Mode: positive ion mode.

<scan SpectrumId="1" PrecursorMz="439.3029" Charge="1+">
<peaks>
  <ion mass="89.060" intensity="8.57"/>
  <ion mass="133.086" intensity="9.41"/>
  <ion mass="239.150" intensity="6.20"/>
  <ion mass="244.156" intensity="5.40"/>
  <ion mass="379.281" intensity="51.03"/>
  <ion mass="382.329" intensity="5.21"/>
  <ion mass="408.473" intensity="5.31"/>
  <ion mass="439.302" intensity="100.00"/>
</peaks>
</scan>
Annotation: Ion C23H44NaO6+, likely [M+Na]+ of C23H44O6; structure open. (p = 0.96). Retention time: 202 s. CE 30.
Peak formulas, by exact mass: 439.302 C23H44NaO6+ (precursor); 379.281 C21H40NaO4+ (loss of C2H4O2)

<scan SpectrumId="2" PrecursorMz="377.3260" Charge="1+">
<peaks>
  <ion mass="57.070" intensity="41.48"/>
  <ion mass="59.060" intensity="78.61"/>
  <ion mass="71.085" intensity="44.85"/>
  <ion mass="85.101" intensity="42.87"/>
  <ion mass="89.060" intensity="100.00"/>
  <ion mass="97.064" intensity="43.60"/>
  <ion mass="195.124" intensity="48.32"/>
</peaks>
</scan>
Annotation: Ion C21H45O5+, likely [M+H]+ of C21H44O5; structure open. Likely class: Organooxygen compounds. (p = 0.97). Retention time: 201 s. CE 30.
Peak formulas, by exact mass: 97.064 C6H9O+; 85.101 C6H13+; 71.085 C5H11+; 57.070 C4H9+
Chance of each structure for C21H44O5 [M+H]+: 2-[2-[2-(2-tridecoxyethoxy)ethoxy]ethoxy]ethanol, CCCCCCCCCCCCCOCCOCCOCCOCCO (0.48); something else (0.52)

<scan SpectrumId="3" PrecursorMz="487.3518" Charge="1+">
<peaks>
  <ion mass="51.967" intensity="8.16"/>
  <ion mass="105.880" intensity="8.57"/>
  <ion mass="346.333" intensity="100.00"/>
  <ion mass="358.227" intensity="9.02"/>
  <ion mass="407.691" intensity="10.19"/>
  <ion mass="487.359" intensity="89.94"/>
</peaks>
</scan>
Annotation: No confident match or formula. Retention time: 196 s. CE 30.

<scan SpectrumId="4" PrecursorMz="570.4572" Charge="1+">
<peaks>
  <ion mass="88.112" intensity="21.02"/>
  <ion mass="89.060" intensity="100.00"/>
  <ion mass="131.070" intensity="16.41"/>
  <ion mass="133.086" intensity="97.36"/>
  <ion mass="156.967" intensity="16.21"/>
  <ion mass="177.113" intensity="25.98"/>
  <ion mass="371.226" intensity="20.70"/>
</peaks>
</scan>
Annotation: The ion is C29H64NO9+. (p = 0.97). Retention time: 202 s. CE 30.
Peak formulas, by exact mass: 133.086 C6H13O3+; 131.070 C6H11O3+; 89.060 C4H9O2+

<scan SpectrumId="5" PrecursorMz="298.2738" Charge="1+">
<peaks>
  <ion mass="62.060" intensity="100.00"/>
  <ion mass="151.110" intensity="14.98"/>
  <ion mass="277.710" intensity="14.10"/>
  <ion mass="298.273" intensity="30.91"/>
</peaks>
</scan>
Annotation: The ion is C18H36NO2+. (p = 0.97). Retention time: 197 s. CE 30.
Peak formulas, by exact mass: 298.273 C18H36NO2+ (precursor); 62.060 C2H8NO+

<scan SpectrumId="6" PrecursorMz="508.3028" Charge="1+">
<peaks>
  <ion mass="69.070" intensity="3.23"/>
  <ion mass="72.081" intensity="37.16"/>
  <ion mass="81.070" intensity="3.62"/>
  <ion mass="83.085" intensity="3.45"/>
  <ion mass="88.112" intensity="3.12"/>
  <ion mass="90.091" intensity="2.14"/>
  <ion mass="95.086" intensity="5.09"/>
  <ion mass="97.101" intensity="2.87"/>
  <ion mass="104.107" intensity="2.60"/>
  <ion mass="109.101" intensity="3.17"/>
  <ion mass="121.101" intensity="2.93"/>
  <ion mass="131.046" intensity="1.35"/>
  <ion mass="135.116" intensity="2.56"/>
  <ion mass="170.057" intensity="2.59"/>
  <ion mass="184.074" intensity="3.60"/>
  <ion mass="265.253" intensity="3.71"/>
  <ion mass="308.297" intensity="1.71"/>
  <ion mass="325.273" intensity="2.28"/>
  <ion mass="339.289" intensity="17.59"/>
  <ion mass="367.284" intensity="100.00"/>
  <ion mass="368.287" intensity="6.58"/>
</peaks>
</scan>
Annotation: Ion C24H47NO8P+, likely [M+H]+ of C24H46NO8P; structure open. Likely class: Glycerophospholipids. (p = 0.95). Retention time: 203 s. CE 30.
Peak formulas, by exact mass: 367.284 C22H39O4+; 339.289 C21H39O3+; 95.086 C7H11+; 72.081 C4H10N+
Chance of each structure for C24H46NO8P [M+H]+: CCCCCCCCC=CCCCCCCCC(=O)OCC(COP(=O)(O)OCCN)OC=O (in silico) (0.07); CCCCCCCCC=CCCCCCCCC(=O)OC(COC=O)COP(=O)(O)OCCN (in silico) (0.04); something else (0.89)

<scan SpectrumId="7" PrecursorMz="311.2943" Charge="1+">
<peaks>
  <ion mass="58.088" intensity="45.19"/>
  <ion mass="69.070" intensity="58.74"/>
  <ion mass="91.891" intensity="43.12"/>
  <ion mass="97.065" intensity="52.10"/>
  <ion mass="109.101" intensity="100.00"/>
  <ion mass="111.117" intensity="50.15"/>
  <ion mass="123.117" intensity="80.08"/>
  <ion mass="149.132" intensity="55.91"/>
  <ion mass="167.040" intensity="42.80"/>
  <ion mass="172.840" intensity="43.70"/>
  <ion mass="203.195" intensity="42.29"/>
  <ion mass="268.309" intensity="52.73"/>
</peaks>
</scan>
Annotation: The ion is C20H39O2+. (p = 0.96). Retention time: 198 s. CE 30.
Peak formulas, by exact mass: 149.132 C11H17+; 123.117 C9H15+; 111.117 C8H15+; 109.101 C8H13+; 97.065 C6H9O+; 69.070 C5H9+
Chance of each structure for C20H38O2 [M+H]+: CCC(C)(O)CCC1C(C)CC(O)C2C(C)(C)CCCC12C (0.14); CC(CCO)CCC1C(C)C(O)CC2C(C)(C)CCCC12C (in silico) (0.03); something else (0.83)

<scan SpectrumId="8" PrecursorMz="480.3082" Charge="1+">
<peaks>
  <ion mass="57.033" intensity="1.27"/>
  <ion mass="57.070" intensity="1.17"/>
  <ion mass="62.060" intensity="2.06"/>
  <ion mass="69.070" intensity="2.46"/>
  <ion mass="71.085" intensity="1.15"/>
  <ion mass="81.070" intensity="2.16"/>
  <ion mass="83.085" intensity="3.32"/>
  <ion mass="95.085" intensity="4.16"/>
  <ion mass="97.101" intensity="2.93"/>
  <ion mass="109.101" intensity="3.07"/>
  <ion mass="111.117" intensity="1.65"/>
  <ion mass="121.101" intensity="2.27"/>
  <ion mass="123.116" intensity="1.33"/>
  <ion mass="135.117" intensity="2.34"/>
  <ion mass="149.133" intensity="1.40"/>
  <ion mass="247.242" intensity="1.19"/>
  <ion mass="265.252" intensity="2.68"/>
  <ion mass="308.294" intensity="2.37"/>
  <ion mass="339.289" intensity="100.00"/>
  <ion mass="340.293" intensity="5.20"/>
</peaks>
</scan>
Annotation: Lipid: LPE 18:1 (C23H46NO7P, [M+H]+). Retention time: 199 s. CE 30.
Peak formulas, by exact mass: 339.289 C21H39O3+; 95.085 C7H11+

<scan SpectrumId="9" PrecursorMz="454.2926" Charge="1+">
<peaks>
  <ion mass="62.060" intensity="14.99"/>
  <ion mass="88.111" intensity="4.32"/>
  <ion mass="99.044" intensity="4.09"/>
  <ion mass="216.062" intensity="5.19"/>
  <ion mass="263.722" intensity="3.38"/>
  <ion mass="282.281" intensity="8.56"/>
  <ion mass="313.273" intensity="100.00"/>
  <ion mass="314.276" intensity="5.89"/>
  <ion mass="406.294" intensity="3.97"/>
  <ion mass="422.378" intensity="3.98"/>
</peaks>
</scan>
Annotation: Fragments are those of a lysophosphatidylethanolamine. Mass fits LPE 16:0, C21H44NO7P, as [M+H]+. Retention time: 202 s. CE 30.
Peak formulas, by exact mass: 313.273 C19H37O3+; 216.062 C5H15NO6P+; 99.044 C5H7O2+; 88.111 C5H14N+; 62.060 C2H8NO+

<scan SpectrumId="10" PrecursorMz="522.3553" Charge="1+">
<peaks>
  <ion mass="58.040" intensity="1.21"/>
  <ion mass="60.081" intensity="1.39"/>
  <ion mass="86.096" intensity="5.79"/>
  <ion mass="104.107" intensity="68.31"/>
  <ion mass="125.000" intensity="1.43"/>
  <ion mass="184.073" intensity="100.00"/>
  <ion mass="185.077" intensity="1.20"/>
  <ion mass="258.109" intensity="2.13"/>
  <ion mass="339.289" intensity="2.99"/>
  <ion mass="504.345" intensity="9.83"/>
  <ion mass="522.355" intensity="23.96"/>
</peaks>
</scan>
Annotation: [M+H]+ of LPC 18:1, C26H52NO7P (rule-based lipid annotation). Retention time: 200 s. CE 30.
Peak formulas, by exact mass: 522.355 C26H53NO7P+ (precursor); 504.345 C26H51NO6P+ (loss of H2O); 184.073 C5H15NO4P+; 104.107 C5H14NO+; 86.096 C5H12N+

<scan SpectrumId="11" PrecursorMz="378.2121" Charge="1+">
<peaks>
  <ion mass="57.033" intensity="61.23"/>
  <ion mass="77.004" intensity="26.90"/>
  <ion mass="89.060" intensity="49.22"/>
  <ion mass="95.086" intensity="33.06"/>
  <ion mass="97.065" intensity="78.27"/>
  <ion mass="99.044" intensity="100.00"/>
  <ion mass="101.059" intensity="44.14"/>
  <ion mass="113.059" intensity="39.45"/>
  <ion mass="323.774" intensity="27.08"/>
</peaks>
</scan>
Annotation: Ion C17H32NO8+, likely [M+NH4]+ of C17H28O8; structure open. (p = 0.88). Retention time: 203 s. CE 30.
Peak formulas, by exact mass: 113.059 C6H9O2+; 101.059 C5H9O2+; 99.044 C5H7O2+; 97.065 C6H9O+; 95.086 C7H11+; 89.060 C4H9O2+; 57.033 C3H5O+
Chance of each structure for C17H28O8 [M+NH4]+: C(OCC(COCC1CO1)(COCC1CO1)COCC1CO1)C1CO1 (0.28); CCC(=O)OCC(COC(=O)CC)(COC(=O)CC)COC(=O)CC (0.05); something else (0.67)

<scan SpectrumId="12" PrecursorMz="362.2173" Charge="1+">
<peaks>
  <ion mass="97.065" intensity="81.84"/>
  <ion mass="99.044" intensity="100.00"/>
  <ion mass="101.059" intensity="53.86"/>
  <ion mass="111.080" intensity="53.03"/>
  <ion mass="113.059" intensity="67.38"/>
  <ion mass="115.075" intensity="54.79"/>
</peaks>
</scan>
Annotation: The ion is C17H32NO7+. (p = 0.97). Retention time: 200 s. CE 30.
Peak formulas, by exact mass: 115.075 C6H11O2+; 113.059 C6H9O2+; 111.080 C7H11O+; 101.059 C5H9O2+; 99.044 C5H7O2+; 97.065 C6H9O+

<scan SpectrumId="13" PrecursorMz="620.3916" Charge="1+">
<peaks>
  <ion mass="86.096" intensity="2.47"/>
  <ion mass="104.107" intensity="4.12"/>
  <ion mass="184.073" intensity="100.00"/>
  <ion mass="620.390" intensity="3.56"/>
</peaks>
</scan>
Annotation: The ion is C31H59NO9P+. Likely class: Glycerophospholipids. (p = 0.97). Retention time: 197 s. CE 30.
Peak formulas, by exact mass: 620.390 C31H59NO9P+ (precursor); 184.073 C5H15NO4P+; 104.107 C5H14NO+

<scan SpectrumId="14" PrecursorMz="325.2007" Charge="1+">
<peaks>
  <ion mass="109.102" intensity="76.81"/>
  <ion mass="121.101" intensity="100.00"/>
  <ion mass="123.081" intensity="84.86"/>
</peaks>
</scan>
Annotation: The ion is C18H29O5+. (p = 0.97). Retention time: 193 s. CE 30.
Peak formulas, by exact mass: 123.081 C8H11O+; 121.101 C9H13+; 109.102 C8H13+

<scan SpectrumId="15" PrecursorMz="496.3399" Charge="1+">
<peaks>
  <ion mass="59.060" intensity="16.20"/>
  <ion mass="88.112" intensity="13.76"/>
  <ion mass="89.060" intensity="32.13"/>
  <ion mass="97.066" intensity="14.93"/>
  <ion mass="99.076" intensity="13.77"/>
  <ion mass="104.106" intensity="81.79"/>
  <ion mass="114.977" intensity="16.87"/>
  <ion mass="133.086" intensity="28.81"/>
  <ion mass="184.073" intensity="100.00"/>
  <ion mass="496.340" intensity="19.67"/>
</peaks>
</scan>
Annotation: The ion is C24H51NO7P+. Likely class: Glycerophospholipids. Possibly formed in the source. (p = 0.99). Retention time: 196 s. CE 30.
Peak formulas, by exact mass: 496.340 C24H51NO7P+ (precursor); 184.073 C5H15NO4P+; 104.106 C5H14NO+; 97.066 C6H9O+; 88.112 C5H14N+

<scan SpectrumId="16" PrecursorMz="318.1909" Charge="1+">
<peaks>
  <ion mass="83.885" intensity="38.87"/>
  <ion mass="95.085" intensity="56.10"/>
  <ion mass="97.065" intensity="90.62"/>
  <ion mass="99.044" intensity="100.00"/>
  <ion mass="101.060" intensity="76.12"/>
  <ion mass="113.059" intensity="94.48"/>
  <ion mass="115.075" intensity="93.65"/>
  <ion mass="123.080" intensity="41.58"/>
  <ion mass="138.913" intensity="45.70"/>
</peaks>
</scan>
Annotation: Best ion formula, uncertain: C15H28NO6+. (p = 0.87). Retention time: 199 s. CE 30.
Peak formulas, by exact mass: 123.080 C8H11O+; 115.075 C6H11O2+; 113.059 C6H9O2+; 101.060 C5H9O2+; 99.044 C5H7O2+; 97.065 C6H9O+; 95.085 C7H11+

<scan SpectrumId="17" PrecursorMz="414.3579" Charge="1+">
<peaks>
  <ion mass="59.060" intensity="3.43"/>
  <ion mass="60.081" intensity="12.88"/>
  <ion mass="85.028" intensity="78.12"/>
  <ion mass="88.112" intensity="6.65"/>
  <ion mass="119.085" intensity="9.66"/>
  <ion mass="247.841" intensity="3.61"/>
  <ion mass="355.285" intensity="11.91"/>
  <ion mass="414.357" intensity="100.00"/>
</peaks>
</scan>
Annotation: Level 3: CAR 17:0 | C24H47NO4 | [M+H]+. Retention time: 196 s. CE 30.
Peak formulas, by exact mass: 414.357 C24H48NO4+ (precursor); 119.085 C9H11+; 88.112 C5H14N+; 85.028 C4H5O2+; 60.081 C3H10N+

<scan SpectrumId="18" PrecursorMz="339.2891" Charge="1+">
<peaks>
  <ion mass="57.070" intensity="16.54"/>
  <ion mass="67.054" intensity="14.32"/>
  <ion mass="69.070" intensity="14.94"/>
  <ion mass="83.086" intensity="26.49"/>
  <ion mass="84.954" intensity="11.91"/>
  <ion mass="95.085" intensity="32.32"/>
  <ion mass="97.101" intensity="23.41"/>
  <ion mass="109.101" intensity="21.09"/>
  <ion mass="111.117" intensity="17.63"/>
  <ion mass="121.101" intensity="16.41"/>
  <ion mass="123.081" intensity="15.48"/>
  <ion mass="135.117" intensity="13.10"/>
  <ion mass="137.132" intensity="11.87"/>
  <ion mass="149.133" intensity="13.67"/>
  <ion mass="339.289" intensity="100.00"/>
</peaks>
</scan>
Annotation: The ion is C21H39O3+. Possibly formed in the source. (p = 0.99). Retention time: 199 s. CE 30.
Peak formulas, by exact mass: 339.289 C21H39O3+ (precursor); 149.133 C11H17+; 137.132 C10H17+; 135.117 C10H15+; 123.081 C8H11O+; 121.101 C9H13+; 111.117 C8H15+; 109.101 C8H13+; 97.101 C7H13+; 95.085 C7H11+; 83.086 C6H11+; 69.070 C5H9+; 67.054 C5H7+; 57.070 C4H9+

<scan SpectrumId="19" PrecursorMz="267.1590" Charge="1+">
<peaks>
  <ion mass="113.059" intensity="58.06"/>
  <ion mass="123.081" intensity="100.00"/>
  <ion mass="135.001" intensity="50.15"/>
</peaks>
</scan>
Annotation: The ion is C15H23O4+. (p = 0.98). Retention time: 198 s. CE 30.
Peak formulas, by exact mass: 123.081 C8H11O+; 113.059 C6H9O2+

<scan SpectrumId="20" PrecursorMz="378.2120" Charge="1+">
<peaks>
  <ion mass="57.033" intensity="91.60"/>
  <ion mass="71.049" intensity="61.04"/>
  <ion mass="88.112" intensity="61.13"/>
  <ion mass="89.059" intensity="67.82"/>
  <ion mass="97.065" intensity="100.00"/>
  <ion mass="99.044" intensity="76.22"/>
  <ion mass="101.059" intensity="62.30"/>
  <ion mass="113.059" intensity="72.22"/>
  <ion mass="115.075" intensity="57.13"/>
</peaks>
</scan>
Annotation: The ion is C17H32NO8+. (p = 0.98). Retention time: 197 s. CE 30.
Peak formulas, by exact mass: 115.075 C6H11O2+; 113.059 C6H9O2+; 101.059 C5H9O2+; 99.044 C5H7O2+; 97.065 C6H9O+; 89.059 C4H9O2+; 71.049 C4H7O+; 57.033 C3H5O+

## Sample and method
Source: Caenorhabditis elegans
Acquired on: Thermo Orbitrap ID-X Tribrid
Time: day 1 adult
Medium: NGM plates with OP50, 51 mM NaCl
Method: positive mode lipidomics, C18
Material: whole worms (day 1 adults)
Genotype: wild type
Sample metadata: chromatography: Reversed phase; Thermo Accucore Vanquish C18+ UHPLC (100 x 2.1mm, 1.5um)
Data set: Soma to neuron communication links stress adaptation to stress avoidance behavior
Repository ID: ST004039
